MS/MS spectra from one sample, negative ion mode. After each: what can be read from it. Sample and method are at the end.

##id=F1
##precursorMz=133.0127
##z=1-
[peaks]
71.0122 = 804 <C3H3O2- loss of CH2O3>
72.9914 = 144 <C2HO3- loss of C2H4O2>
89.0228 = 37
115.0021 = 999 <C4H3O4- loss of H2O>
133.0125 = 296 <C4H5O5- precursor>
$$$$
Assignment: Ion formula C4H5O5-; adduct and structure open. (p = 0.92). RT 604 s. Collision energy 30.

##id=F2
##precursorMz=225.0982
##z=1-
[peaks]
67.0286 = 64 <C3H3N2- loss of C6H10N2O3>
81.0442 = 117 <C4H5N2- loss of C5H8N2O3>
87.0548 = 253 <C3H7N2O- loss of C6H6N2O2>
88.0388 = 206 <C3H6NO2- loss of C6H7N3O>
93.0442 = 131 <C5H5N2- loss of C4H8N2O3>
110.0708 = 575 <C5H8N3- loss of C4H5NO3>
127.0498 = 130 <C5H7N2O2- loss of C4H6N2O>
137.0345 = 53 <C6H5N2O2- loss of C3H8N2O>
154.0607 = 364 <C6H8N3O2- loss of C3H5NO>
157.0296 = 63
163.0975 = 185 <C8H11N4- loss of CH2O3>
181.1083 = 355 <C8H13N4O- loss of CO2>
207.0877 = 27 <C9H11N4O2- loss of H2O>
225.0982 = 999 <C9H13N4O3- precursor>
$$$$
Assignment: Likely formula C9H14N4O3 ([M-H]-, ion C9H13N4O3-). Likely class: Carboxylic acids and derivatives. (p = 1.00). RT 581 s. Collision energy 30.
Chance of each structure for C9H14N4O3 [M-H]-: Alanylhistidine, CC(N)C(=O)NC(Cc1cnc[nH]1)C(=O)O (0.42); Carnosine, NCCC(=O)NC(Cc1cnc[nH]1)C(=O)O (0.34); other (0.24)

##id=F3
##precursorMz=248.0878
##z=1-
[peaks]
70.9485 = 36
74.0231 = 307 <C2H4NO2- loss of C6H10N2O4>
87.0545 = 83 <C3H7N2O- loss of C5H7NO5>
99.0547 = 95 <C4H7N2O- loss of C4H7NO5>
104.0333 = 181 <C3H6NO3- loss of C5H8N2O3>
113.0340 = 164 <C4H5N2O2- loss of C4H9NO4>
131.0439 = 53 <C4H7N2O3- loss of C4H7NO3>
138.1246 = 76
143.0447 = 195 <C5H7N2O3- loss of C3H7NO3>
144.0764 = 538 <C5H10N3O2- loss of C3H4O4>
156.0761 = 748 <C6H10N3O2- loss of C2H4O4>
161.0554 = 244 <C5H9N2O4- loss of C3H5NO2>
165.8349 = 35
169.8504 = 37
174.0875 = 83 <C6H12N3O3- loss of C2H2O3>
180.1462 = 64
180.9143 = 39
186.0864 = 164 <C7H12N3O3- loss of CH2O3>
188.0660 = 418 <C6H10N3O4- loss of C2H4O2>
218.0771 = 999 <C7H12N3O5- loss of CH2O>
223.7833 = 40
248.0880 = 891 <C8H14N3O6- precursor>
$$$$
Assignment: Ion formula C8H14N3O6-; adduct and structure open. Likely class: Polypeptides. (p = 1.00). RT 579 s. Collision energy 30.

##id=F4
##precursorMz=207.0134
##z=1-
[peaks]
75.0072 = 225 <C2H3O3- loss of C4H4O5>
89.0230 = 41 <C3H5O3- loss of C3H2O5>
100.0413 = 36
118.9911 = 48
135.0283 = 999 <C4H7O5- loss of C2O3>
161.0430 = 43
162.9812 = 60
$$$$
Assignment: Likely formula C6H8O8 ([M-H]-, ion C6H7O8-). (p = 0.97). RT 604 s. Collision energy 30.
Chance of each structure for C6H8O8 [M-H]-: 3,4-dihydroxy-2-oxalooxybutanoic acid, O=C(O)C(=O)OC(C(=O)O)C(O)CO (0.37); 2,3-dihydroxy-4-oxalooxybutanoic acid, O=C(O)C(=O)OCC(O)C(O)C(=O)O (in silico) (0.07); 2,4-dihydroxy-3-oxalooxybutanoic acid, O=C(O)C(=O)OC(CO)C(O)C(=O)O (in silico) (0.03); other (0.53)

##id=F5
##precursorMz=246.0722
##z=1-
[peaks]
71.0123 = 165 <C3H3O2- loss of C5H9N3O4>
71.0233 = 112 <C2H3N2O- loss of C6H9NO5>
88.0389 = 845 <C3H6NO2- loss of C5H6N2O4>
113.0339 = 733 <C4H5N2O2- loss of C4H7NO4>
115.0023 = 604 <C4H3O4- loss of C4H9N3O2>
130.0607 = 999 <C4H8N3O2- loss of C4H4O4>
131.0449 = 738 <C4H7N2O3- loss of C4H5NO3>
132.0290 = 160 <C4H6NO4- loss of C4H6N2O2>
138.9162 = 79
185.0557 = 330 <C7H9N2O4- loss of CH3NO2>
246.0721 = 900 <C8H12N3O6- precursor>
$$$$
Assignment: Ion formula C8H12N3O6-; adduct and structure open. Likely class: Carboxylic acids and derivatives. (p = 1.00). RT 571 s. Collision energy 30.

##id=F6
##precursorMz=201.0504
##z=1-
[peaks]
96.0075 = 996 <C4H2NO2- loss of C3H7NO3>
97.0393 = 161 <C4H5N2O- loss of C3H4O4>
113.0341 = 999 <C4H5N2O2- loss of C3H4O3>
113.0708 = 135 <C5H9N2O- loss of C2O4>
133.0938 = 723
139.0498 = 788 <C6H7N2O2- loss of CH2O3>
201.0514 = 222 <C7H9N2O5- precursor>
$$$$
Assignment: Best ion formula, uncertain: C7H9N2O5-. (p = 0.60). RT 585 s. Collision energy 30.
Chance of each structure for C7H10N2O5 [M-H]-: NC1CC(=O)N(C(CO)C(=O)O)C1=O (0.09); C=C(NC(=O)C(N)CC(=O)O)C(=O)O (in silico) (0.06); 2-amino-3-(2,5-dioxomorpholin-4-yl)propanoic acid, NC(CN1CC(=O)OCC1=O)C(=O)O (0.04); 5-(carboxymethyl)-6-oxopiperazine-2-carboxylic acid, O=C(O)CC1NCC(C(=O)O)NC1=O (0.04); other (0.77)

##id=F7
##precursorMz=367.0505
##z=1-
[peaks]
57.0330 = 182 <C3H5O->
59.0123 = 287 <C2H3O2->
71.0123 = 174 <C3H3O2->
72.9916 = 300 <C2HO3->
85.0279 = 999 <C4H5O2->
89.0227 = 166 <C3H5O3->
101.0229 = 106 <C4H5O3->
103.0013 = 80 <C3H3O4->
113.0230 = 258 <C5H5O3->
129.0177 = 959 <C5H5O4->
131.0336 = 34
133.0126 = 55 <C4H5O5->
173.0080 = 38
191.0180 = 53 <C6H7O7- loss of C6H8O6>
193.0341 = 723 <C6H9O7- loss of C6H6O6>
345.2843 = 32
367.0504 = 635 <C12H15O13- precursor>
$$$$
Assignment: Likely formula C12H16O13 ([M-H]-, ion C12H15O13-). (p = 0.99). RT 603 s. Collision energy 30.

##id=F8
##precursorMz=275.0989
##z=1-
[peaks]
73.0391 = 119 <C2H5N2O->
74.0230 = 174
96.0075 = 123 <C4H2NO2- loss of C5H13N3O4>
104.0337 = 369 <C3H6NO3- loss of C6H9N3O3>
110.0232 = 42 <C5H4NO2- loss of C4H11N3O4>
154.0130 = 133 <C6H4NO4- loss of C3H11N3O2>
157.0604 = 49 <C6H9N2O3- loss of C3H6N2O3>
170.0556 = 999 <C6H8N3O3- loss of C3H7NO3>
188.0659 = 153 <C6H10N3O4- loss of C3H5NO2>
228.0602 = 90 <C8H10N3O5- loss of CH5NO>
245.0877 = 35
258.0724 = 45 <C9H12N3O6- loss of NH3>
275.0981 = 270 <C9H15N4O6- precursor>
$$$$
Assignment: Ion formula C9H15N4O6-; adduct and structure open. Likely class: Polypeptides. (p = 1.00). RT 582 s. Collision energy 30.

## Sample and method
MS platform: Thermo Q Exactive Plus Orbitrap
Sample: run type: pooled QC; method: HILIC, negative mode; material: Jejunum
Title: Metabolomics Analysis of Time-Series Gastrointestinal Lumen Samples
